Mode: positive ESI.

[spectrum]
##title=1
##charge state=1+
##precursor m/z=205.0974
  118.0653 / 6 [C8H8N+ (loss of C3H5NO2)]
  132.0811 / 5 [C9H10N+ (loss of C2H3NO2)]
  144.0810 / 12 [C10H10N+ (loss of CH3NO2)]
  146.0603 / 71 [C9H8NO+ (loss of C2H5NO)]
  147.0635 / 8
  159.0917 / 8 [C10H11N2+ (loss of CH2O2)]
  170.0602 / 4 [C11H8NO+ (loss of H2O + NH3)]
  188.0709 / 100 [C11H10NO2+ (loss of NH3)]
  189.0743 / 14
-> Tryptophan, C11H12N2O2, [M+H]+, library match (level 2). SMILES c1cccc2c(CC(N)C(=O)O)c[nH]c12 The spectrum does not separate it from O=C(O)CNCc1c[nH]c2ccccc12. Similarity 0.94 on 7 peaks. tR 1.1 min.

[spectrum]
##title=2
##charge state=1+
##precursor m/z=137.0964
  55.0183 / 67 [C3H3O+ (loss of C6H10)]
  67.0546 / 42 [C5H7+ (loss of C4H6O)]
  72.0811 / 20
  81.0700 / 34 [C6H9+ (loss of C3H4O)]
  91.0542 / 74 [C7H7+ (loss of C2H6O)]
  93.0699 / 49 [C7H9+ (loss of C2H4O)]
  95.0492 / 36 [C6H7O+ (loss of C3H6)]
  95.0855 / 30 [C7H11+ (loss of C2H2O)]
  110.0602 / 22
  114.9712 / 26
  119.0857 / 23 [C9H11+ (loss of H2O)]
  121.0651 / 34 [C8H9O+ (loss of CH4)]
  128.9509 / 37
  137.0963 / 100 [C9H13O+ (precursor)]
-> Composition C9H13O+; not identified further. May be an in-source fragment. Estimated probability 0.99. tR 1.1 min.

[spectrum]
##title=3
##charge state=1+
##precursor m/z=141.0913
  55.0183 / 8 [C3H3O+ (loss of C5H10O)]
  56.9427 / 6
  72.9374 / 12
  81.0701 / 2
  90.9477 / 7
  95.0855 / 2
  97.0648 / 100 [C6H9O+ (loss of C2H4O)]
  98.0682 / 6
  113.9638 / 41
  120.0237 / 2
  131.9745 / 8
  141.0913 / 4 [C8H13O2+ (precursor)]
-> Composition C8H13O2+; not identified further. Estimated probability 1.00. tR 1.1 min.
Ranked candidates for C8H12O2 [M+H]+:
- ethenyl hex-2-enoate, C=COC(=O)C=CCCC: 0.23
- 6-ethenoxyhex-1-en-3-one, C=COCCCC(=O)C=C: 0.07
- CCCC=CC(=O)CC=O (in silico): 0.05
- 5-oxooct-6-enal, CC=CC(=O)CCCC=O: 0.04
- ethenyl 4-methylpent-2-enoate, C=COC(=O)C=CC(C)C: 0.04
- other: 0.57
